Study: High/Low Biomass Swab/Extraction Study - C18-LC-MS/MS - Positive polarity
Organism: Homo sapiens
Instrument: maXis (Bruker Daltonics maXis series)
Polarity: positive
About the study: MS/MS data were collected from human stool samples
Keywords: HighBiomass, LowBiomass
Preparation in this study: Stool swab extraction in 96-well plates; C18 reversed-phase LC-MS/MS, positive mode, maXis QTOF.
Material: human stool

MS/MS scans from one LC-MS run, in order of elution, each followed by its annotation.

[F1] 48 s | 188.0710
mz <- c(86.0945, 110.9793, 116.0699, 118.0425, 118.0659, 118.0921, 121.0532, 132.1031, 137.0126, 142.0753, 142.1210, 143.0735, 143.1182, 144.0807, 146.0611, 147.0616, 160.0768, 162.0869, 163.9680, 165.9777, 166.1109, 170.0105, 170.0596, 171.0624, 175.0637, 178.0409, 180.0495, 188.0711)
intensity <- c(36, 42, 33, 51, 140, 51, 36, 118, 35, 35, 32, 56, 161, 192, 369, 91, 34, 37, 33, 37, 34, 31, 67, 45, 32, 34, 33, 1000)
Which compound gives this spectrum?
Composition C11H10NO2+; not identified further. (p = 0.99).
Peaks: 118.0659 C8H8N+; 144.0807 C10H10N+; 146.0611 C9H8NO+; 160.0768 C10H10NO+; 170.0596 C11H8NO+; 188.0711 C11H10NO2+ (precursor)

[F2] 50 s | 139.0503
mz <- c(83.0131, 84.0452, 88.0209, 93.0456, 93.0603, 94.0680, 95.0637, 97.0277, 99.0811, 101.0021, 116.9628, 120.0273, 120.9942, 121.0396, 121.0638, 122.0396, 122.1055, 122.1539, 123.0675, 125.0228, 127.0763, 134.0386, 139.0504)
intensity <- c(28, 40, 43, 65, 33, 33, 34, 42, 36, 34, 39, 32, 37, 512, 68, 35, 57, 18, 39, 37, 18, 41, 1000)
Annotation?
Ion C6H7N2O2+, likely [M+H]+ of C6H6N2O2; structure open. (p = 0.92).
Candidates for C6H6N2O2 [M+H]+, with the chance of each: Urocanic acid, O=C(O)C=Cc1cnc[nH]1, p=17%; 2-aminonicotinic acid, Nc1ncccc1C(=O)O, p=12%; none of these, p=71%
Peaks: 83.0131 C4H3O2+; 84.0452 C4H6NO+; 93.0456 C5H5N2+; 97.0277 C5H5O2+; 121.0396 C6H5N2O+; 139.0504 C6H7N2O2+ (precursor)

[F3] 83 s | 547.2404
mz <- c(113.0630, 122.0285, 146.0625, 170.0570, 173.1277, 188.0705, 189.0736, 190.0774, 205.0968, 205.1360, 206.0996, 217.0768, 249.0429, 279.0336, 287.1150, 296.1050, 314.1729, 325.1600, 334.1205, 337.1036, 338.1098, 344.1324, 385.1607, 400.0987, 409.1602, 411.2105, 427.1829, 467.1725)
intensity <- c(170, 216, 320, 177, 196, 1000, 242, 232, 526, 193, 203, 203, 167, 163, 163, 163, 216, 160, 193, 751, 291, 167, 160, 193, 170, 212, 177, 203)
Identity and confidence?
Level 4: C32H32F2N2O4 | [M+H]+.
Peaks: 146.0625 C6H9FNO2+; 173.1277 C8H17N2O2+; 205.1360 C9H18FN2O2+; 400.0987 C24H15FNO4+; 467.1725 C29H24FN2O3+

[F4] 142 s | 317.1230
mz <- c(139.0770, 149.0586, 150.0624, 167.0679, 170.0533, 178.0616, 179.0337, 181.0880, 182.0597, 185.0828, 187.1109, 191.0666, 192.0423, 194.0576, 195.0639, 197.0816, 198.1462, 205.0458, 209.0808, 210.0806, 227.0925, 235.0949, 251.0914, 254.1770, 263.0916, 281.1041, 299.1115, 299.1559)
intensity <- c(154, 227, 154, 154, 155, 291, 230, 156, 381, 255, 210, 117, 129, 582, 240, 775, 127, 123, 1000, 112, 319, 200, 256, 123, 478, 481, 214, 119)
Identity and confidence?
Ion C14H21O8+, likely [M+H]+ of C14H20O8; structure open. (p = 0.94).
Peaks: 139.0770 C8H11O2+; 149.0586 C9H9O2+; 187.1109 C13H15O+; 197.0816 C10H13O4+; 209.0808 C11H13O4+; 227.0925 C11H15O5+; 235.0949 C13H15O4+; 251.0914 C13H15O5+; 263.0916 C14H15O5+; 281.1041 C14H17O6+; 299.1115 C14H19O7+

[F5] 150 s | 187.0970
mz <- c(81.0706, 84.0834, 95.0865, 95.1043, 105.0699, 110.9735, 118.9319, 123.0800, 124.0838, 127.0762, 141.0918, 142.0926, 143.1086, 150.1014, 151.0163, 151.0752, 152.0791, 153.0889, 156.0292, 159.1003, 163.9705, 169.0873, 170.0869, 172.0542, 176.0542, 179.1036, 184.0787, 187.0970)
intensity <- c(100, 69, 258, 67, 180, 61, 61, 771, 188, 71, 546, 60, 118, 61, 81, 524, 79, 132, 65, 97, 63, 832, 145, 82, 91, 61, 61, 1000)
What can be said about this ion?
Ion C9H15O4+, likely [M+H]+ of C9H14O4; structure open. (p = 0.91).
Peaks: 81.0706 C6H9+; 95.0865 C7H11+; 105.0699 C8H9+; 123.0800 C8H11O+; 127.0762 C7H11O2+; 141.0918 C8H13O2+; 151.0752 C9H11O2+; 159.1003 C8H15O3+; 169.0873 C9H13O3+; 187.0970 C9H15O4+ (precursor)

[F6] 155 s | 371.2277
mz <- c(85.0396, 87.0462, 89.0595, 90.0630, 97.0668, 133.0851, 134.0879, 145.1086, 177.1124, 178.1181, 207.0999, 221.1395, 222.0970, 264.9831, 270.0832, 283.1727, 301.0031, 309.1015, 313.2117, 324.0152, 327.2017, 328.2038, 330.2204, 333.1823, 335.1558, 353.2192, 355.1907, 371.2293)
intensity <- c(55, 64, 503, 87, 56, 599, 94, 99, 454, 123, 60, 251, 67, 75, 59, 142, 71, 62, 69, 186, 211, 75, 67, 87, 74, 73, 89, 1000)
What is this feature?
Composition C16H35O9+; not identified further. (p = 0.96).
Peaks: 89.0595 C4H9O2+; 133.0851 C6H13O3+; 177.1124 C8H17O4+; 221.1395 C10H21O5+; 283.1727 C12H27O7+; 327.2017 C14H31O8+; 353.2192 C16H33O8+; 371.2293 C16H35O9+ (precursor)

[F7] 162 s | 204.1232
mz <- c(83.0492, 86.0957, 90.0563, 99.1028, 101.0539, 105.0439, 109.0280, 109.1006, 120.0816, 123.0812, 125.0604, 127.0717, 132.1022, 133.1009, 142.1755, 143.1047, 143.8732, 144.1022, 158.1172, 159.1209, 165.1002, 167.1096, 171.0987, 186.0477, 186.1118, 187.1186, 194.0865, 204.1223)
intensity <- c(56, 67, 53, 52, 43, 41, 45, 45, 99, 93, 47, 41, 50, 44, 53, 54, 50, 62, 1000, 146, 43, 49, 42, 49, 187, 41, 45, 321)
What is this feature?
Composition C9H18NO4+; not identified further. Likely class: Carboxylic acids and derivatives. (p = 0.99).
Peaks: 83.0492 C5H7O+; 86.0957 C5H12N+; 90.0563 C3H8NO2+; 109.0280 C6H5O2+; 109.1006 C8H13+; 120.0816 C8H10N+; 123.0812 C8H11O+; 125.0604 C7H9O2+; 132.1022 C6H14NO2+; 144.1022 C7H14NO2+; 158.1172 C8H16NO2+; 186.1118 C9H16NO3+; 204.1223 C9H18NO4+ (precursor)

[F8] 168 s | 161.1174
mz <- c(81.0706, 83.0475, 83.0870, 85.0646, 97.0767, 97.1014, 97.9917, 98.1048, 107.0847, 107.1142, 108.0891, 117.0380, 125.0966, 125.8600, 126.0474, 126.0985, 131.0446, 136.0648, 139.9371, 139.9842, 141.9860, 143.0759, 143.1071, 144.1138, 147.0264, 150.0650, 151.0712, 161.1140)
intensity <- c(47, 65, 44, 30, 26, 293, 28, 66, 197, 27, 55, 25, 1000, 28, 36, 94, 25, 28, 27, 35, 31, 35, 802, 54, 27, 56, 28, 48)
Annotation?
Ion C8H17O3+, likely [M+H]+ of C8H16O3; structure open. (p = 0.96).
Candidates for C8H16O3 [M+H]+, with the chance of each: 3-Hydroxyoctanoic acid, CCCCCC(O)CC(=O)O, p=26%; 8-Hydroxyoctanoic acid, O=C(O)CCCCCCCO, p=18%; 7-Hydroxyoctanoic acid, CC(O)CCCCCC(=O)O, p=10%; none of these, p=46%
Peaks: 81.0706 C6H9+; 83.0870 C6H11+; 97.1014 C7H13+; 107.0847 C8H11+; 125.0966 C8H13O+; 143.1071 C8H15O2+

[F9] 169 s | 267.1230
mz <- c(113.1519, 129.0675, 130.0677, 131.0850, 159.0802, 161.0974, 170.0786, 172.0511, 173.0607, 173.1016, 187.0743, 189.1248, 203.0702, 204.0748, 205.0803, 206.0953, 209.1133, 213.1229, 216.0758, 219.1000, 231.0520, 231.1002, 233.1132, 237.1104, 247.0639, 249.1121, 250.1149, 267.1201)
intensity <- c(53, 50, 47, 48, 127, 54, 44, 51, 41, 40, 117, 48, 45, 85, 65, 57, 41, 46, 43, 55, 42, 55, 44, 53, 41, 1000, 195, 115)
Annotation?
Ion C14H19O5+, likely [M+H]+ of C14H18O5; structure open. (p = 0.90).
Peaks: 131.0850 C10H11+; 159.0802 C11H11O+; 161.0974 C11H13O+; 173.0607 C11H9O2+; 187.0743 C12H11O2+; 203.0702 C12H11O3+; 219.1000 C13H15O3+; 231.1002 C14H15O3+; 237.1104 C13H17O4+; 249.1121 C14H17O4+; 267.1201 C14H19O5+ (precursor)

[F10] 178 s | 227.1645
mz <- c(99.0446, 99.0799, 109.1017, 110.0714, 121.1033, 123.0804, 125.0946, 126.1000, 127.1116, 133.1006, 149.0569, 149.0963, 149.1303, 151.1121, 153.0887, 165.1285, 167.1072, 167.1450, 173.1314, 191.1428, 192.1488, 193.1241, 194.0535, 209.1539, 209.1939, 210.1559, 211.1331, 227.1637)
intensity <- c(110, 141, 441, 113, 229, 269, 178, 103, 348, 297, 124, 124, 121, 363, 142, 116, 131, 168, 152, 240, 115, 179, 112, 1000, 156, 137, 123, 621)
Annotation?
Composition C13H23O3+; not identified further. (p = 1.00).
Peaks: 99.0446 C5H7O2+; 99.0799 C6H11O+; 109.1017 C8H13+; 123.0804 C8H11O+; 127.1116 C8H15O+; 133.1006 C10H13+; 149.0963 C10H13O+; 151.1121 C10H15O+; 165.1285 C11H17O+; 167.1072 C10H15O2+; 173.1314 C13H17+; 191.1428 C13H19O+; 193.1241 C12H17O2+; 209.1539 C13H21O2+; 211.1331 C12H19O3+; 227.1637 C13H23O3+ (precursor)

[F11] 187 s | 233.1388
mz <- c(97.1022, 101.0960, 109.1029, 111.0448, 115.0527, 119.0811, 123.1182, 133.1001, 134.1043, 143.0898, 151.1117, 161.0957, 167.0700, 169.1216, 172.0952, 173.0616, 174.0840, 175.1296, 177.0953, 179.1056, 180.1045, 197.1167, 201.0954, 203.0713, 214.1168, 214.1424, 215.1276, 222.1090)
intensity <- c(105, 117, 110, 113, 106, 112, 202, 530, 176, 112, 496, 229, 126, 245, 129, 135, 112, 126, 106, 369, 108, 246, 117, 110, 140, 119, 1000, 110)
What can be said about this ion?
Composition C11H21O5+; not identified further. (p = 0.94).
Peaks: 97.1022 C7H13+; 101.0960 C6H13O+; 111.0448 C6H7O2+; 123.1182 C9H15+; 133.1001 C10H13+; 151.1117 C10H15O+; 161.0957 C11H13O+; 167.0700 C9H11O3+; 169.1216 C10H17O2+; 179.1056 C11H15O2+; 197.1167 C11H17O3+; 215.1276 C11H19O4+

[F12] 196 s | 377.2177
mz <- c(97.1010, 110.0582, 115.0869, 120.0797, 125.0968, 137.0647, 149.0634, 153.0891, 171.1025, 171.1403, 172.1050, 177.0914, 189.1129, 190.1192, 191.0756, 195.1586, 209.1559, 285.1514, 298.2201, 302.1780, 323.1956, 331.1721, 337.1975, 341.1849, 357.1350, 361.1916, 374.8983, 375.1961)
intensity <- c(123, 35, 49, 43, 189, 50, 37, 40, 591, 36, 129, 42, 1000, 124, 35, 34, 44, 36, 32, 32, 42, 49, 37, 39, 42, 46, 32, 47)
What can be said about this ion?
Composition C18H33O8+; not identified further. Likely class: Fatty Acyls. (p = 1.00).
Peaks: 97.1010 C7H13+; 125.0968 C8H13O+; 171.1025 C9H15O3+; 177.0914 C11H13O2+; 189.1129 C9H17O4+

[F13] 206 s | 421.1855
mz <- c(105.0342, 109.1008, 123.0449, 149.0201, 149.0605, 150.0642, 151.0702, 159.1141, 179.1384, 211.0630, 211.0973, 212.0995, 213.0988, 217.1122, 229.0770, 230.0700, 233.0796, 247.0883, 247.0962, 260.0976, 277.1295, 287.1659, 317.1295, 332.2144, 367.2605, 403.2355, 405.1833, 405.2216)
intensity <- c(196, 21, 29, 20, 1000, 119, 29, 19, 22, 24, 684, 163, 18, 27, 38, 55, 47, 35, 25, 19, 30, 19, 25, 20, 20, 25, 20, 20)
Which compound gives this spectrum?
Composition C22H29O8+; not identified further. Likely class: Benzene and substituted derivatives. (p = 1.00).
Peaks: 105.0342 C7H5O+; 149.0605 C9H9O2+; 211.0973 C11H15O4+; 233.0796 C13H13O4+

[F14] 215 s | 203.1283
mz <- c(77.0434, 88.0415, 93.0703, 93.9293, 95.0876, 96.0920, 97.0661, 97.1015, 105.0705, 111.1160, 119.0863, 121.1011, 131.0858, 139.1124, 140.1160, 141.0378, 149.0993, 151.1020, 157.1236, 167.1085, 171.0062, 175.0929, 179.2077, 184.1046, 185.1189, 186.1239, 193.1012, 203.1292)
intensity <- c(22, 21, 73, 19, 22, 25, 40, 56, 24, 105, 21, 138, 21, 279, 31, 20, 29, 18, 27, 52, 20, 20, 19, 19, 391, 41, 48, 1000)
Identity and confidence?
Ion C10H19O4+, likely [M+H]+ of C10H18O4; structure open. Likely class: Fatty Acyls. (p = 0.95).
Candidates for C10H18O4 [M+H]+, with the chance of each: Sebacic acid, O=C(O)CCCCCCCCC(=O)O, p=48%; none of these, p=52%
Peaks: 93.0703 C7H9+; 97.0661 C6H9O+; 97.1015 C7H13+; 105.0705 C8H9+; 111.1160 C8H15+; 119.0863 C9H11+; 121.1011 C9H13+; 131.0858 C10H11+; 139.1124 C9H15O+; 157.1236 C9H17O2+; 185.1189 C10H17O3+; 203.1292 C10H19O4+ (precursor)

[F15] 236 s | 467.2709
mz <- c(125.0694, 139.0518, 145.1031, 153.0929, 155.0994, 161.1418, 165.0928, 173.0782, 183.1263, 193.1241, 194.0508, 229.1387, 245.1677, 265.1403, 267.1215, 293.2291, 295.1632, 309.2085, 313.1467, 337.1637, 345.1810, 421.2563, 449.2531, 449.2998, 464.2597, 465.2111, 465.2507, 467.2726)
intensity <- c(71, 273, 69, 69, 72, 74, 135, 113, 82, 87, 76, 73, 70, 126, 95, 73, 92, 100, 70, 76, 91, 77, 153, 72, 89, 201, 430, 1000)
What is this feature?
No annotation.

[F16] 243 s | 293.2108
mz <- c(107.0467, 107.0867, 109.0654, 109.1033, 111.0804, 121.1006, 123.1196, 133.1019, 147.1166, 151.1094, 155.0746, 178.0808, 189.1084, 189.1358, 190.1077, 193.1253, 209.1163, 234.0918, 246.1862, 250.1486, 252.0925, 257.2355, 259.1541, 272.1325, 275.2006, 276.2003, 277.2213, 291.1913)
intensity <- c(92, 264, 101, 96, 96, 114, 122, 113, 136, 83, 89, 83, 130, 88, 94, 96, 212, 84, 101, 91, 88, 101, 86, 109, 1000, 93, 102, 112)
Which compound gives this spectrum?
Composition C18H29O3+; not identified further. (p = 0.96).
Peaks: 107.0867 C8H11+; 109.0654 C7H9O+; 111.0804 C7H11O+; 121.1006 C9H13+; 133.1019 C10H13+; 147.1166 C11H15+; 209.1163 C12H17O3+; 275.2006 C18H27O2+

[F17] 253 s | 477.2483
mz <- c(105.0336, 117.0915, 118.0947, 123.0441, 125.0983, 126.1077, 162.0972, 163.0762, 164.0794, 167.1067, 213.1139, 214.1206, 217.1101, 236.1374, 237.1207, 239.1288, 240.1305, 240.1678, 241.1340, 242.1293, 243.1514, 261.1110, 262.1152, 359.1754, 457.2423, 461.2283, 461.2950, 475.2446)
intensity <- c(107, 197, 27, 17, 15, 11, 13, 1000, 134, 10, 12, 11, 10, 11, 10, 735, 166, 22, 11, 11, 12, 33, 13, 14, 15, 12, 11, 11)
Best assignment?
Composition C26H37O8+; not identified further. Likely class: Benzene and substituted derivatives. (p = 0.99).
Peaks: 105.0336 C7H5O+; 117.0915 C6H13O2+; 163.0762 C10H11O2+; 239.1288 C13H19O4+

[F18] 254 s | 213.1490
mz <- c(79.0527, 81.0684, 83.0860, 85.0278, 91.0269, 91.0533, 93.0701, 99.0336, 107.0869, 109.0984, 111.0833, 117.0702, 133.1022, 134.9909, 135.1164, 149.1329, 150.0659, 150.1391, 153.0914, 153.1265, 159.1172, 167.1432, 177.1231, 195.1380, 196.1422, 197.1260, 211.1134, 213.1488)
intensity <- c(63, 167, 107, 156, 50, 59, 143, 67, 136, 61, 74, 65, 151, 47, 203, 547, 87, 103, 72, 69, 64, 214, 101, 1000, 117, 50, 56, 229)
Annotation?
Ion C12H21O3+, likely [M+H]+ of C12H20O3; structure open. (p = 0.79).
Candidates, with the chance of each: Dodecanedioic acid, O=C(O)CCCCCCCCCCC(=O)O as [M+H-H2O]+, p=17%; oxacyclotridecane-2,9-dione, O=C1CCCCCCC(=O)OCCCC1 as [M+H]+, p=5%; none of these, p=78%
Peaks: 83.0860 C6H11+; 85.0278 C4H5O2+; 91.0533 C7H7+; 93.0701 C7H9+; 107.0869 C8H11+; 117.0702 C9H9+; 133.1022 C10H13+; 135.1164 C10H15+; 149.1329 C11H17+; 153.0914 C9H13O2+; 153.1265 C10H17O+; 159.1172 C12H15+; 167.1432 C11H19O+; 195.1380 C12H19O2+; 213.1488 C12H21O3+ (precursor)

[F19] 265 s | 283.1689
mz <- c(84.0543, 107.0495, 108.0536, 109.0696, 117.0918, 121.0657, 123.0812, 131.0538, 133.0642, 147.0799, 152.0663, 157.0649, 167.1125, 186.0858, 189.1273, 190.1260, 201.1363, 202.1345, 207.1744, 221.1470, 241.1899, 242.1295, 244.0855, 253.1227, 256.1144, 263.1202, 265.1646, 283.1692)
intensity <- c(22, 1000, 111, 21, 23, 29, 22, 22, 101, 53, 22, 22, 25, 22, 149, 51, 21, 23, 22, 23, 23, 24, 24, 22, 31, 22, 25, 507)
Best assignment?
Composition C19H23O2+; not identified further. (p = 1.00).
Candidates for C19H24O3 [M+H-H2O]+, with the chance of each: Centrolobol, Oc1ccc(CCCCC(O)CCc2ccc(O)cc2)cc1, p=10%; none of these, p=90%
Peaks: 107.0495 C7H7O+; 133.0642 C9H9O+; 147.0799 C10H11O+; 189.1273 C13H17O+; 283.1692 C19H23O2+ (precursor)

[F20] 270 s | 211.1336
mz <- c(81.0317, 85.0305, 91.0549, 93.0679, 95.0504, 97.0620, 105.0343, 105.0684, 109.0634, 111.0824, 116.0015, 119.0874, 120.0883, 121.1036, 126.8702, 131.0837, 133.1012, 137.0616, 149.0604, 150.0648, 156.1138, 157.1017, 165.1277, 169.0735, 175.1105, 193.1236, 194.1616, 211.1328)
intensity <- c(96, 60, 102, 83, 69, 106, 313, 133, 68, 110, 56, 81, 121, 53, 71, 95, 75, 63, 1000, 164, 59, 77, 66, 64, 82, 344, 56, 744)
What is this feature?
Composition C12H19O3+; not identified further. (p = 0.97).
Peaks: 91.0549 C7H7+; 95.0504 C6H7O+; 105.0343 C7H5O+; 109.0634 C7H9O+; 133.1012 C10H13+; 149.0604 C9H9O2+; 157.1017 C12H13+; 165.1277 C11H17O+; 175.1105 C12H15O+; 193.1236 C12H17O2+; 211.1328 C12H19O3+ (precursor)
